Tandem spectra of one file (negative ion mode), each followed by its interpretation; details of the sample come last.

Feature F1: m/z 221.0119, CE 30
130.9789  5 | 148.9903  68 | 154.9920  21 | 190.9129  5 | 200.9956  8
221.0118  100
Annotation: No confident match or formula. RT = 167 s

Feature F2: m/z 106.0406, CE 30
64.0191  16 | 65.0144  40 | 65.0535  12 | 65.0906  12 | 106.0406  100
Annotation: Ion C5H4N3-, likely [M-H]- of C5H5N3; structure open. (p = 0.91). RT = 201 s.
Assigned peaks: 64.0191 C4H2N- (CH2N2 lost); 65.0144 C3HN2- (C2H3N lost); 106.0406 precursor
Candidates for C5H5N3 [M-H]-, with the chance of each: 0.14 5H-imidazo[1,2-b]pyrazole, c1cn2[nH]ccc2n1; 0.04 5-methyl-1H-pyrazole-3-carbonitrile, Cc1cc(C#N)n[nH]1; 0.82 not listed

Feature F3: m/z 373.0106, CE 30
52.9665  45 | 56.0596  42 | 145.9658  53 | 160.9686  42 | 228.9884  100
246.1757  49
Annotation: Unknown. RT = 232 s

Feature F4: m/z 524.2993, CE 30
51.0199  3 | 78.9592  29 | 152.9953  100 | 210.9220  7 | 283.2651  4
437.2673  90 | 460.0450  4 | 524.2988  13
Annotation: [M-H]- of LPS 18:0, C24H48NO9P. (p = 0.97). RT = 265 s.
Assigned peaks: 78.9592 O3P-; 152.9953 C3H6O5P-; 437.2673 C21H42O7P- (C3H5NO2 lost); 524.2988 precursor

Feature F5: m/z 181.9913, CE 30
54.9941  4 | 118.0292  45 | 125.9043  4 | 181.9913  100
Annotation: Ion C7H4NO3S-, likely [M-H]- of C7H5NO3S; structure open. (p = 0.98). RT = 290 s.
Assigned peaks: 118.0292 C7H4NO- (O2S lost); 181.9913 precursor
Candidates for C7H5NO3S [M-H]-, with the chance of each: 0.30 Saccharin, O=C1NS(=O)(=O)c2ccccc21; 0.70 not listed

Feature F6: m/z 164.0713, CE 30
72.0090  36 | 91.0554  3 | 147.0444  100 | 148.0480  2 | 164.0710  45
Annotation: Phenylalanine, NC(Cc1ccccc1)C(=O)O; C9H11NO2, [M-H]-. No standard was run. Class: Carboxylic acids and derivatives. (p = 0.97). RT = 290 s.
Assigned peaks: 72.0090 C2H2NO2- (C7H8 lost); 147.0444 C9H7O2- (NH3 lost); 164.0710 precursor
Candidates for C9H11NO2 [M-H]-, with the chance of each: 0.97 Phenylalanine, NC(Cc1ccccc1)C(=O)O; 0.03 not listed

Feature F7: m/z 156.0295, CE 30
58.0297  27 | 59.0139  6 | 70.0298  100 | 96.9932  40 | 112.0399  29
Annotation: Ion formula C6H6NO4-; adduct and structure open. (p = 1.00). RT = 298 s.
Assigned peaks: 58.0297 C2H4NO- (C4H2O3 lost); 59.0139 C2H3O2- (C4H3NO2 lost); 70.0298 C3H4NO- (C3H2O3 lost); 96.9932 C4HO3- (C2H5NO lost); 112.0399 C5H6NO2- (CO2 lost)

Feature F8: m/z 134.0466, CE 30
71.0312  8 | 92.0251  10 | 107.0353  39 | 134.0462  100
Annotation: Ion formula C5H4N5-; adduct and structure open. (p = 1.00). RT = 335 s.
Assigned peaks: 92.0251 C4H2N3- (CH2N2 lost); 107.0353 C4H3N4- (HCN lost); 134.0462 precursor

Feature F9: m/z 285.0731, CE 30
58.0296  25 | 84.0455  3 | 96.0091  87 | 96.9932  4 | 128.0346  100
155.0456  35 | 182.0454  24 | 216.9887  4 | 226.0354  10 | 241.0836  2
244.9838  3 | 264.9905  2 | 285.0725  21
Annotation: Ion formula C11H13N2O7-; adduct and structure open. Class: Carboxylic acids and derivatives. (p = 1.00). RT = 336 s.
Assigned peaks: 58.0296 C2H4NO-; 96.0091 C4H2NO2-; 128.0346 C5H6NO3-; 155.0456 C6H7N2O3-; 182.0454 C8H8NO4-; 226.0354 C9H8NO6- (C2H5NO lost); 285.0725 precursor

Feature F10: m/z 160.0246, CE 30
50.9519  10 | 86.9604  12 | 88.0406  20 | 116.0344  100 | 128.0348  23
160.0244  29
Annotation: Ion C5H6NO5-, likely [M-H]- of C5H7NO5; structure open. Class: Carboxylic acids and derivatives. (p = 0.96). RT = 336 s.
Assigned peaks: 88.0406 C3H6NO2- (C2O3 lost); 116.0344 C4H6NO3- (CO2 lost); 160.0244 precursor
Candidates for C5H7NO5 [M-H]-, with the chance of each: 0.12 2-(oxaloamino)propanoic acid, CC(NC(=O)C(=O)O)C(=O)O; 0.09 N-Formyl-aspartic acid, O=CNC(CC(=O)O)C(=O)O; 0.79 not listed

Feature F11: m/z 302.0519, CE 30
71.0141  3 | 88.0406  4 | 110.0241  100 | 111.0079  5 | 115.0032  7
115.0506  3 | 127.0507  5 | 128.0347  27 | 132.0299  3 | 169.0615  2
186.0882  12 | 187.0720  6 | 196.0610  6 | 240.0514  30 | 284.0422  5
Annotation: Ion C11H12NO9-, likely [M-H]- of C11H13NO9; structure open. Class: Carboxylic acids and derivatives. (p = 0.96). RT = 337 s.
Assigned peaks: 110.0241 C5H4NO2-; 111.0079 C5H3O3-; 115.0032 C4H3O4-; 128.0347 C5H6NO3-; 196.0610 C9H10NO4-; 240.0514 C10H10NO6- (CH2O3 lost); 284.0422 C11H10NO8- (H2O lost)
Candidates for C11H13NO9 [M-H]-, with the chance of each: 0.12 O=C(O)CCC(C(=O)O)N1C(=O)CC(O)(CC(=O)O)C1=O; 0.11 O=C(O)C=C(CC(=O)NC(CCC(=O)O)C(=O)O)C(=O)O (in silico); 0.77 not listed

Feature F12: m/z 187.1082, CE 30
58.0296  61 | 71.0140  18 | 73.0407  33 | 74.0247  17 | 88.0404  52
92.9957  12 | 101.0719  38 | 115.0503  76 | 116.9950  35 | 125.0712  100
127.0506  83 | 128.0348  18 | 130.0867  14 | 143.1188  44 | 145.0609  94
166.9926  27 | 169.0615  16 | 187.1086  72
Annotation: Ion C8H15N2O3-, likely [M-H]- of C8H16N2O3; structure open. Class: Carboxylic acids and derivatives. (p = 0.99). RT = 337 s.
Assigned peaks: 58.0296 C2H4NO-; 71.0140 C3H3O2-; 73.0407 C2H5N2O-; 74.0247 C2H4NO2-; 88.0404 C3H6NO2- (C5H9NO lost); 101.0719 C4H9N2O- (C4H6O2 lost); 115.0503 C4H7N2O2- (C4H8O lost); 125.0712 C6H9N2O- (C2H6O2 lost); 127.0506 C5H7N2O2- (C3H8O lost); 128.0348 C5H6NO3- (C3H9N lost); 130.0867 C6H12NO2- (C2H3NO lost); 143.1188 C7H15N2O- (CO2 lost); 145.0609 C5H9N2O3- (C3H6 lost); 187.1086 precursor
Candidates for C8H16N2O3 [M-H]-, with the chance of each: 0.30 Gly-Leu, CC(C)CC(NC(=O)CN)C(=O)O; 0.05 Gly-Ile, CCC(C)C(NC(=O)CN)C(=O)O; 0.04 Val-L-Ala, CC(NC(=O)C(N)C(C)C)C(=O)O; 0.61 not listed

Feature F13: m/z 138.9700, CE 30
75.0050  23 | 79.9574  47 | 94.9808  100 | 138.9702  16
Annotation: Ion C2H3O5S-, likely [M-H]- of C2H4O5S; structure open. Class: Organic sulfonic acids and derivatives. (p = 0.92). RT = 338 s.
Assigned peaks: 94.9808 CH3O3S- (CO2 lost); 138.9702 precursor
Candidates for C2H4O5S [M-H]-, with the chance of each: 0.46 Sulfoacetic acid, O=C(O)CS(=O)(=O)O; 0.08 carboxy methanesulfonate, CS(=O)(=O)OC(=O)O; 0.46 not listed

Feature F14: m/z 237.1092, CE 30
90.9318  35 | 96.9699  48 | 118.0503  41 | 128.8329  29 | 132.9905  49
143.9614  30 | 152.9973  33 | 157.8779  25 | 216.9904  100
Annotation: Unassigned. RT = 439 s

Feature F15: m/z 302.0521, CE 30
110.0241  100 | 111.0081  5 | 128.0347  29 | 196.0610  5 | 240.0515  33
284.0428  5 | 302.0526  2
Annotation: Ion C11H12NO9-, likely [M-H]- of C11H13NO9; structure open. Class: Carboxylic acids and derivatives. (p = 0.98). RT = 449 s.
Assigned peaks: 110.0241 C5H4NO2-; 111.0081 C5H3O3-; 128.0347 C5H6NO3-; 196.0610 C9H10NO4-; 240.0515 C10H10NO6- (CH2O3 lost); 284.0428 C11H10NO8- (H2O lost); 302.0526 precursor
Candidates for C11H13NO9 [M-H]-, with the chance of each: 0.12 O=C(O)CCC(C(=O)O)N1C(=O)CC(O)(CC(=O)O)C1=O; 0.11 O=C(O)C=C(CC(=O)NC(CCC(=O)O)C(=O)O)C(=O)O (in silico); 0.77 not listed

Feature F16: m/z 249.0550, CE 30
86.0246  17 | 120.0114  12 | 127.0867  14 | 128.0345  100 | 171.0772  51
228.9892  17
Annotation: [M-H]- of gamma-Glutamylcysteine (C8H14N2O5S); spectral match. NC(CCC(=O)NC(CS)C(=O)O)C(=O)O Regioisomers cannot be ruled out by MS2. Compound class: Organic acids and derivatives / Carboxylic acids and derivatives. RT = 499 s.
Assigned peaks: 86.0246 C3H4NO2-; 120.0114 C3H6NO2S-; 127.0867 C6H11N2O-; 128.0345 C5H6NO3- (*C(=O)CCC(N)C(=O)O); 171.0772 C7H11N2O3- (CH2O2S lost)

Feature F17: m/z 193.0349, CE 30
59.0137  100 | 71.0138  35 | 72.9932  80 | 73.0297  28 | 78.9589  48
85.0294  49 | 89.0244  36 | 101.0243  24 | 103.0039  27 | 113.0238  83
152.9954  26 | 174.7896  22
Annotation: Ion formula C6H9O7-; adduct and structure open. Class: Organooxygen compounds. (p = 1.00). RT = 502 s.
Assigned peaks: 59.0137 C2H3O2-; 71.0138 C3H3O2-; 72.9932 C2HO3-; 73.0297 C3H5O2-; 85.0294 C4H5O2-; 89.0244 C3H5O3-; 101.0243 C4H5O3- (C2H4O4 lost); 103.0039 C3H3O4- (C3H6O3 lost); 113.0238 C5H5O3- (CH4O4 lost)

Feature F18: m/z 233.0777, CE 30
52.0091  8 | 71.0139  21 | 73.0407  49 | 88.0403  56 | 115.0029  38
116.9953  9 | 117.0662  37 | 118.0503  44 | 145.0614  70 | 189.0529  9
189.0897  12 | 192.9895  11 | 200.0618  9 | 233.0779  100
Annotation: Ion formula C8H13N2O6-; adduct and structure open. Class: Carboxylic acids and derivatives. (p = 1.00). RT = 502 s.
Assigned peaks: 71.0139 C3H3O2-; 73.0407 C2H5N2O-; 88.0403 C3H6NO2-; 115.0029 C4H3O4-; 116.9953 C2HN2O4-; 117.0662 C4H9N2O2-; 118.0503 C4H8NO3-; 145.0614 C5H9N2O3- (C3H4O3 lost); 189.0529 C6H9N2O5- (C2H4O lost); 233.0779 precursor

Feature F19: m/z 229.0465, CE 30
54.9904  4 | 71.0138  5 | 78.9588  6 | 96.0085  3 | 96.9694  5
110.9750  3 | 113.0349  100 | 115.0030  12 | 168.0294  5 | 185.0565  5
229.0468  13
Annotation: Ion C8H9N2O6-, likely [M-H]- of C8H10N2O6; structure open. Class: Carboxylic acids and derivatives. (p = 0.99). RT = 551 s.
Assigned peaks: 71.0138 C3H3O2-; 113.0349 C4H5N2O2-; 115.0030 C4H3O4-; 168.0294 C7H6NO4- (CH3NO2 lost); 185.0565 C7H9N2O4- (CO2 lost); 229.0468 precursor
Candidates for C8H10N2O6 [M-H]-, with the chance of each: 0.27 2-(3-amino-2,5-dioxopyrrolidin-1-yl)butanedioic acid, NC1CC(=O)N(C(CC(=O)O)C(=O)O)C1=O; 0.06 NC(=O)C=CC(=O)NC(CC(=O)O)C(=O)O (in silico); 0.67 not listed

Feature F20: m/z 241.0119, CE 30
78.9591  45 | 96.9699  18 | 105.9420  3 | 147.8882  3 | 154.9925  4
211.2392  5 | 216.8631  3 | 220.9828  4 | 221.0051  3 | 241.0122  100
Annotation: Ion C6H10O8P-, likely [M-H]- of C6H11O8P; structure open. (p = 0.95). RT = 558 s.
Assigned peaks: 78.9591 O3P-; 96.9699 H2O4P-; 241.0122 precursor
Candidates for C6H11O8P [M-H]-, with the chance of each: 0.31 Inositol cyclic phosphate, O=P1(O)OC2C(O)C(O)C(O)C(O)C2O1; 0.69 not listed

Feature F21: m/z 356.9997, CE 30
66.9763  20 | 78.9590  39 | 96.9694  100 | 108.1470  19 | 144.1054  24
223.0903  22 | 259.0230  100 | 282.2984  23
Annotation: Ion C6H15O13P2-, likely [M-H]- of C6H16O13P2; structure open. (p = 0.91). RT = 572 s.
Assigned peaks: 78.9590 O3P-; 96.9694 H2O4P-; 259.0230 C6H12O9P- (H3PO4 lost)
Candidates for C6H16O13P2 [M-H]-, with the chance of each: 0.14 O=P(O)(O)OCC(O)C(O)C(O)C(O)C(O)OP(=O)(O)O (in silico); 0.03 O=P(O)(O)OCC(O)C(O)C(O)C(O)(O)COP(=O)(O)O (in silico); 0.83 not listed

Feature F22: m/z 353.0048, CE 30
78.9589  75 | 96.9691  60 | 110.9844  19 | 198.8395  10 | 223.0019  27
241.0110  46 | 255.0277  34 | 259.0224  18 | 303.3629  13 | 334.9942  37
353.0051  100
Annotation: Ion formula C7H15O12P2-; adduct and structure open. Class: Organooxygen compounds. (p = 0.98). RT = 654 s.
Assigned peaks: 78.9589 O3P-; 96.9691 H2O4P-; 110.9844 CH4O4P-; 223.0019 C6H8O7P-; 241.0110 C6H10O8P-; 255.0277 C7H12O8P- (H3PO4 lost); 259.0224 C6H12O9P- (CH3O3P lost); 334.9942 C7H13O11P2- (H2O lost); 353.0051 precursor

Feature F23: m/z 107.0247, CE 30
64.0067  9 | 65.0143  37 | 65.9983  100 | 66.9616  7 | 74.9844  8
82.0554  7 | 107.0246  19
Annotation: Ion C5H3N2O-, likely [M-H]- of C5H4N2O; structure open. (p = 0.99). RT = 902 s.
Assigned peaks: 65.0143 C3HN2- (C2H2O lost); 65.9983 C3NO- (C2H3N lost); 107.0246 precursor
Candidates for C5H4N2O [M-H]-, with the chance of each: 0.05 2-(1-hydroxyethylidene)propanedinitrile, CC(O)=C(C#N)C#N; 0.04 5-Methylisoxazole-3-carbonitrile, Cc1cc(C#N)no1; 0.04 5-methyl-1,2-oxazole-4-carbonitrile, Cc1oncc1C#N; 0.03 3-oxopentanedinitrile, N#CCC(=O)CC#N; 0.84 not listed

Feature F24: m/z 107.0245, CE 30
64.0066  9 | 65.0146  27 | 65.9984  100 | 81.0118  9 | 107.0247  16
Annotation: Ion C5H3N2O-, likely [M-H]- of C5H4N2O; structure open. (p = 0.99). RT = 942 s.
Assigned peaks: 65.0146 C3HN2- (C2H2O lost); 65.9984 C3NO- (C2H3N lost); 107.0247 precursor
Candidates for C5H4N2O [M-H]-, with the chance of each: 0.05 2-(1-hydroxyethylidene)propanedinitrile, CC(O)=C(C#N)C#N; 0.04 5-Methylisoxazole-3-carbonitrile, Cc1cc(C#N)no1; 0.04 5-methyl-1,2-oxazole-4-carbonitrile, Cc1oncc1C#N; 0.03 3-oxopentanedinitrile, N#CCC(=O)CC#N; 0.84 not listed

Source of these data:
MS platform: Thermo Q Exactive HF hybrid Orbitrap
Run details: run type: pooled QC; material: HEK cells; chromatography: HILIC; XBridge BEH Amide (100 x 2.1mm,2.5um)
Data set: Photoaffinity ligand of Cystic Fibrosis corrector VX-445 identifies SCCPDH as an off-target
